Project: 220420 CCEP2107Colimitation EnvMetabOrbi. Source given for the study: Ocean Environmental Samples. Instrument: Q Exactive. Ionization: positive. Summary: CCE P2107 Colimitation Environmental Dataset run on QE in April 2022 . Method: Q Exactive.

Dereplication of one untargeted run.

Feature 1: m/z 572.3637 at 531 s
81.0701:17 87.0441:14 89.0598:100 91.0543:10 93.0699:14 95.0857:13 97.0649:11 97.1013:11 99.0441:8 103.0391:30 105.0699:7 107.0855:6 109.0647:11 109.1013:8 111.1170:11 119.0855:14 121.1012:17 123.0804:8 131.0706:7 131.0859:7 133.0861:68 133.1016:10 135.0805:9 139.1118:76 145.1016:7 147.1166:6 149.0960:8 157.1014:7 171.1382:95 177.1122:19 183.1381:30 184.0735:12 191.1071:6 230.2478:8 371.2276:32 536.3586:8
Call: Likely formula C26H50O12 ([M+NH4]+, ion C26H54NO12+). Confidence 0.99.
Peak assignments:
81.0701 C6H9+
87.0441 C4H7O2+
89.0598 C4H9O2+
91.0543 C7H7+
93.0699 C7H9+
95.0857 C7H11+
97.0649 C6H9O+
97.1013 C7H13+
99.0441 C5H7O2+
103.0391 C4H7O3+
105.0699 C8H9+
107.0855 C8H11+
109.0647 C7H9O+
109.1013 C8H13+
111.1170 C8H15+
119.0855 C9H11+
121.1012 C9H13+
123.0804 C8H11O+
131.0706 C6H11O3+
131.0859 C10H11+
133.0861 C6H13O3+
133.1016 C10H13+
135.0805 C9H11O+
139.1118 C9H15O+
145.1016 C11H13+
147.1166 C11H15+
149.0960 C10H13O+
157.1014 C12H13+
171.1382 C10H19O2+
177.1122 C8H17O4+
183.1381 C11H19O2+
184.0735 C9H12O4+•
191.1071 C12H15O2+
230.2478 C14H32NO+
371.2276 C16H35O9+

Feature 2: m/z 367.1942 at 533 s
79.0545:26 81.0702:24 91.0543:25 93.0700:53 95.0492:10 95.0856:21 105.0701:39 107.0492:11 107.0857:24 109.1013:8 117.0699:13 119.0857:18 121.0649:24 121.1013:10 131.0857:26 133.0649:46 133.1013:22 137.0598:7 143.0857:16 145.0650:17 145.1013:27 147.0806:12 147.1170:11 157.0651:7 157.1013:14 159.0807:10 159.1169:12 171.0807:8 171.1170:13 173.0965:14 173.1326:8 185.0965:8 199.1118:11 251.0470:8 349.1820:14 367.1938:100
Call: Formula only (level 4): C20H30O4S, [M+H]+.
Peak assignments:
79.0545 C6H7+
81.0702 C6H9+
91.0543 C7H7+
93.0700 C7H9+
95.0492 C6H7O+
95.0856 C7H11+
105.0701 C8H9+
107.0492 C7H7O+
107.0857 C8H11+
109.1013 C8H13+
117.0699 C9H9+
119.0857 C9H11+
121.0649 C8H9O+
121.1013 C9H13+
131.0857 C10H11+
133.0649 C9H9O+
133.1013 C10H13+
137.0598 C8H9O2+
143.0857 C11H11+
145.0650 C10H9O+
145.1013 C11H13+
147.0806 C10H11O+
147.1170 C11H15+
157.0651 C11H9O+
157.1013 C12H13+
159.0807 C11H11O+
159.1169 C12H15+
171.0807 C12H11O+
171.1170 C13H15+
173.0965 C12H13O+
173.1326 C13H17+
185.0965 C13H13O+
199.1118 C14H15O+
367.1938 C20H31O4S+ (precursor)

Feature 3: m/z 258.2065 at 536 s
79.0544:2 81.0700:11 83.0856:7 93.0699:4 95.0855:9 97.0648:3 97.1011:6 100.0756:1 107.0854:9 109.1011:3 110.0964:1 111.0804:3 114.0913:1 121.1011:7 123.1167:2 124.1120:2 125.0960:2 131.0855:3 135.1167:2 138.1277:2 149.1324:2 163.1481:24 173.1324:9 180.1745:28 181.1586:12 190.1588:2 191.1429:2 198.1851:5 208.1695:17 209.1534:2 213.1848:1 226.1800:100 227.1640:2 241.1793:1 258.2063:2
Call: Ion formula C14H28NO3+; adduct and structure open. Class: Fatty Acyls. Confidence 1.00.
Peak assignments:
81.0700 C6H9+
83.0856 C6H11+
93.0699 C7H9+
95.0855 C7H11+
97.1011 C7H13+
107.0854 C8H11+
121.1011 C9H13+
163.1481 C12H19+
173.1324 C13H17+
180.1745 C12H22N+
181.1586 C12H21O+
198.1851 C12H24NO+
208.1695 C13H22NO+
226.1800 C13H24NO2+
258.2063 C14H28NO3+ (precursor)

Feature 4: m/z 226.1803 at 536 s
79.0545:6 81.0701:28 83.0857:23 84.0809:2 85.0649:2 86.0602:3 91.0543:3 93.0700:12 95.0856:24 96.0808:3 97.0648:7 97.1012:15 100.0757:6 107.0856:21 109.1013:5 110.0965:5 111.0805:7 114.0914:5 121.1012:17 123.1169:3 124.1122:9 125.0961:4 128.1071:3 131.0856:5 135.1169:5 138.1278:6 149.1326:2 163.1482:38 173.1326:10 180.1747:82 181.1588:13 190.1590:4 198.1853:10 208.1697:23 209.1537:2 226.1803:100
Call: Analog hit: Brassylic acid | O=C(O)CCCCCCCCCCCC(=O)O | [M+H-H2O]+ | delta -0.9840 | +HN -O. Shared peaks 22, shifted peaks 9. Ion formula C13H24NO2+. Suggests O replaced by NH (such as acid to amide). The link is tentative. May be an in-source fragment of 3.
Peak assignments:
79.0545 C6H7+
81.0701 C6H9+
83.0857 C6H11+
84.0809 C5H10N+
85.0649 C5H9O+
91.0543 C7H7+
93.0700 C7H9+
95.0856 C7H11+
96.0808 C6H10N+
97.0648 C6H9O+
97.1012 C7H13+
100.0757 C5H10NO+
107.0856 C8H11+
109.1013 C8H13+
110.0965 C7H12N+
111.0805 C7H11O+
114.0914 C6H12NO+
121.1012 C9H13+
123.1169 C9H15+
124.1122 C8H14N+
125.0961 C8H13O+
128.1071 C7H14NO+
131.0856 C10H11+
135.1169 C10H15+
138.1278 C9H16N+
149.1326 C11H17+
163.1482 C12H19+
173.1326 C13H17+
180.1747 C12H22N+
181.1588 C12H21O+
190.1590 C13H20N+
208.1697 C13H22NO+
209.1537 C13H21O2+
226.1803 C13H24NO2+ (precursor)

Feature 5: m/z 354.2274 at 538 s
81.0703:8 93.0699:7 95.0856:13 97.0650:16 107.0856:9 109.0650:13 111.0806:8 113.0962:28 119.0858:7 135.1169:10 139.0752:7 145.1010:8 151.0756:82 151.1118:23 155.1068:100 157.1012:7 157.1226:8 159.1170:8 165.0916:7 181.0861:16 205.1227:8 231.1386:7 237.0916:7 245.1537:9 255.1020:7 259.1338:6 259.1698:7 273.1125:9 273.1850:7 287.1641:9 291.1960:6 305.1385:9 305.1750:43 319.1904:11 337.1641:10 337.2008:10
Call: Likely formula C19H28O5 ([M+NH4]+, ion C19H32NO5+). Confidence 0.96.
Peak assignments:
81.0703 C6H9+
93.0699 C7H9+
95.0856 C7H11+
97.0650 C6H9O+
107.0856 C8H11+
109.0650 C7H9O+
111.0806 C7H11O+
113.0962 C7H13O+
119.0858 C9H11+
135.1169 C10H15+
139.0752 C8H11O2+
145.1010 C11H13+
151.0756 C9H11O2+
151.1118 C10H15O+
155.1068 C9H15O2+
157.1012 C12H13+
157.1226 C9H17O2+
159.1170 C12H15+
165.0916 C10H13O2+
181.0861 C10H13O3+
205.1227 C13H17O2+
245.1537 C16H21O2+
259.1338 C16H19O3+
259.1698 C17H23O2+
273.1850 C18H25O2+
287.1641 C18H23O3+
291.1960 C18H27O3+
305.1750 C18H25O4+
319.1904 C19H27O4+
337.2008 C19H29O5+
